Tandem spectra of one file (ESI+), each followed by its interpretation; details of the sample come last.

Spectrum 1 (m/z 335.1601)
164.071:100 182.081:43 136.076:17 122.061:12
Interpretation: Composition C17H23N2O5+; not identified further. (p = 0.97). Observed at 4.3 min.
Chance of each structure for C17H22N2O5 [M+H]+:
- CC(=O)c1c(C)[nH]c(C(=O)N2CC3COCCC3(C(=O)O)C2)c1C: 18%
- other: 82%
Peaks:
- m/z 122.061 C7H8NO+
- m/z 136.076 C8H10NO+
- m/z 164.071 C9H10NO2+
- m/z 182.081 C9H12NO3+

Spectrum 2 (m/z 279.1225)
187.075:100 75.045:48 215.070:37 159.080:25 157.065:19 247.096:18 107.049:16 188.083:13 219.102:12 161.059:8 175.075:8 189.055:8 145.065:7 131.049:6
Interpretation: Composition C15H19O5+; not identified further. (p = 1.00). Observed at 4.4 min.
Peaks:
- m/z 75.045 C3H7O2+
- m/z 107.049 C7H7O+
- m/z 131.049 C9H7O+
- m/z 145.065 C10H9O+
- m/z 157.065 C11H9O+
- m/z 159.080 C11H11O+
- m/z 161.059 C10H9O2+
- m/z 175.075 C11H11O2+
- m/z 187.075 C12H11O2+
- m/z 188.083 C12H12O2+•
- m/z 189.055 C11H9O3+
- m/z 215.070 C13H11O3+
- m/z 219.102 C13H15O3+
- m/z 247.096 C14H15O4+

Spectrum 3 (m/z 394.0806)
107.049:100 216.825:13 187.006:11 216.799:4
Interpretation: Unassigned. Observed at 4.5 min.

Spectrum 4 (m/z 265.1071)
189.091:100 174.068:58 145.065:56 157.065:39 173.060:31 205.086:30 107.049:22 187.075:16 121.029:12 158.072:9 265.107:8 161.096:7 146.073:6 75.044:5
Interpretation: Composition C14H17O5+; not identified further. (p = 0.99). Observed at 4.3 min.
Peaks:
- m/z 75.044 C3H7O2+
- m/z 107.049 C7H7O+
- m/z 121.029 C7H5O2+
- m/z 145.065 C10H9O+
- m/z 157.065 C11H9O+
- m/z 161.096 C11H13O+
- m/z 173.060 C11H9O2+
- m/z 174.068 C11H10O2+•
- m/z 187.075 C12H11O2+
- m/z 189.091 C12H13O2+
- m/z 205.086 C12H13O3+
- m/z 265.107 C14H17O5+ (precursor)

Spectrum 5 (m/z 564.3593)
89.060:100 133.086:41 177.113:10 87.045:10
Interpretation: C24H50O13, seen as [M+NH4]+; assigned to dodecaethylene glycol, OCCOCCOCCOCCOCCOCCOCCOCCOCCOCCOCCOCCO. Class: Organooxygen compounds. (p = 0.97). Observed at 4.0 min.
Chance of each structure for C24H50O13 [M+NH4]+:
- dodecaethylene glycol, OCCOCCOCCOCCOCCOCCOCCOCCOCCOCCOCCOCCO: 97%
- other: 3%
Peaks:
- m/z 87.045 C4H7O2+
- m/z 89.060 C4H9O2+ from *CCOCCO
- m/z 133.086 C6H13O3+ from *CCOCCOCCO
- m/z 177.113 C8H17O4+ from *CCOCCOCCOCCO

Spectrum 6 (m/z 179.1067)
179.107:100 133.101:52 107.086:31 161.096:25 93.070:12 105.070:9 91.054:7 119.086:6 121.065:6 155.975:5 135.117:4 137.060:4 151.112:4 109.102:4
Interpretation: Composition C11H15O2+; not identified further. (p = 1.00). Observed at 4.1 min.
Peaks:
- m/z 91.054 C7H7+
- m/z 93.070 C7H9+
- m/z 105.070 C8H9+
- m/z 107.086 C8H11+
- m/z 109.102 C8H13+
- m/z 119.086 C9H11+
- m/z 121.065 C8H9O+
- m/z 133.101 C10H13+
- m/z 135.117 C10H15+
- m/z 137.060 C8H9O2+
- m/z 151.112 C10H15O+
- m/z 161.096 C11H13O+
- m/z 179.107 C11H15O2+ (precursor)

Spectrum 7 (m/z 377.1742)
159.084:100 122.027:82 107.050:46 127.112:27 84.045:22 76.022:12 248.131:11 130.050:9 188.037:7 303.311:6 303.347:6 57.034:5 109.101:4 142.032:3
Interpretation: Ion C16H29N2O6S+, likely [M+H]+ of C16H28N2O6S; structure open. Class: Carboxylic acids and derivatives. (p = 0.97). Observed at 4.5 min.
Chance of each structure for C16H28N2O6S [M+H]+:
- CCCCCC(=O)CCSCC(NC(=O)CCC(N)C(=O)O)C(=O)O (in silico): 22%
- other: 78%
Peaks:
- m/z 57.034 C3H5O+
- m/z 76.022 C2H6NS+
- m/z 84.045 C4H6NO+
- m/z 107.050 C7H7O+
- m/z 122.027 C3H8NO2S+
- m/z 127.112 C8H15O+
- m/z 130.050 C5H8NO3+
- m/z 159.084 C8H15OS+

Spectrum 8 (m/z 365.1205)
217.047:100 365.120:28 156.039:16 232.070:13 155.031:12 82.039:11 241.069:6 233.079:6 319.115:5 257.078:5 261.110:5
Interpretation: Composition C16H22NaO8+; not identified further. This ion alone may not settle the call. (p = 0.92). Observed at 4.3 min.
Peaks:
- m/z 155.031 C5H8NaO4+
- m/z 217.047 C10H10NaO4+
- m/z 232.070 C11H13NaO4+•
- m/z 233.079 C11H14NaO4+
- m/z 241.069 C9H14NaO6+
- m/z 261.110 C13H18NaO4+
- m/z 319.115 C15H20NaO6+
- m/z 365.120 C16H22NaO8+ (precursor)

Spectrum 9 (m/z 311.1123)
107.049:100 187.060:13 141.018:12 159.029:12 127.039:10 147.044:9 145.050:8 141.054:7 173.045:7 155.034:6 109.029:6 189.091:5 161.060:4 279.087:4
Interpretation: Composition C15H19O7+; not identified further. (p = 0.98). Observed at 4.4 min.
Peaks:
- m/z 107.049 C7H7O+
- m/z 109.029 C6H5O2+
- m/z 127.039 C6H7O3+
- m/z 141.018 C6H5O4+
- m/z 141.054 C7H9O3+
- m/z 145.050 C6H9O4+
- m/z 147.044 C9H7O2+
- m/z 155.034 C7H7O4+
- m/z 159.029 C6H7O5+
- m/z 161.060 C10H9O2+
- m/z 173.045 C7H9O5+
- m/z 187.060 C8H11O5+
- m/z 189.091 C12H13O2+

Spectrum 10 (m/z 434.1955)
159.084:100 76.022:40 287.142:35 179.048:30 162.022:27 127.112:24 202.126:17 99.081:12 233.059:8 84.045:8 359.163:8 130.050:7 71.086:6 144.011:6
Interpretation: Ion C18H32N3O7S+, likely [M+H]+ of C18H31N3O7S; structure open. Class: Carboxylic acids and derivatives. (p = 0.99). Observed at 4.4 min.
Chance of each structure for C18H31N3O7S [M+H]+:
- CCCCCC(=O)CCSCC(NC(=O)CCC(N)C(=O)O)C(=O)NCC(=O)O (in silico): 21%
- other: 79%
Peaks:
- m/z 71.086 C5H11+
- m/z 76.022 C2H6NS+
- m/z 84.045 C4H6NO+
- m/z 99.081 C6H11O+
- m/z 127.112 C8H15O+
- m/z 130.050 C5H8NO3+
- m/z 144.011 C5H6NO2S+
- m/z 159.084 C8H15OS+
- m/z 162.022 C5H8NO3S+
- m/z 179.048 C5H11N2O3S+
- m/z 202.126 C10H20NOS+
- m/z 287.142 C13H23N2O3S+

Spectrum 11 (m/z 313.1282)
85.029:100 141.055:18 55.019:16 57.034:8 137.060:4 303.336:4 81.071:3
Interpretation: Composition C15H21O7+; not identified further. (p = 0.94). Observed at 4.5 min.
Peaks:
- m/z 55.019 C3H3O+
- m/z 57.034 C3H5O+
- m/z 85.029 C4H5O2+
- m/z 137.060 C8H9O2+
- m/z 141.055 C7H9O3+

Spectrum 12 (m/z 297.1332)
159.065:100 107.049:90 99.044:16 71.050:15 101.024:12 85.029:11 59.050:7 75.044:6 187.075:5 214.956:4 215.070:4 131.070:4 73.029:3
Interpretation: Ion C15H21O6+, likely [M+H]+ of C15H20O6; structure open. (p = 0.84). Observed at 4.3 min.
Chance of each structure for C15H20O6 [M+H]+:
- COC1OC2C(CO)OC(c3ccccc3)OC2C1OC: 13%
- COC1OC2COC(c3ccccc3)OC2C(OC)C1O: 12%
- COC1OC2COC(c3ccccc3)OC2C(O)C1OC: 6%
- COC1OC2COC(c3ccccc3)OC2C(C)(O)C1O: 5%
- COC1OC2COC(c3ccccc3)OC2CC1(O)OC: 5%
- other: 59%
Peaks:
- m/z 59.050 C3H7O+
- m/z 71.050 C4H7O+
- m/z 75.044 C3H7O2+
- m/z 85.029 C4H5O2+
- m/z 99.044 C5H7O2+
- m/z 101.024 C4H5O3+
- m/z 107.049 C7H7O+
- m/z 159.065 C7H11O4+
- m/z 187.075 C12H11O2+

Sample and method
Source given for the study: environmental samples
Mass spectrometer: Q Exactive HF
Study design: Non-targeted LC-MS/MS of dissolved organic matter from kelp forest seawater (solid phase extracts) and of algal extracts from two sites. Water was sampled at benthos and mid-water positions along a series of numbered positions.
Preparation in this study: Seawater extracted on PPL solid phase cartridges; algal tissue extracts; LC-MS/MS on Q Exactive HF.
Run details: setting: kelp forest site 1; material: algal tissue extract
Dataset: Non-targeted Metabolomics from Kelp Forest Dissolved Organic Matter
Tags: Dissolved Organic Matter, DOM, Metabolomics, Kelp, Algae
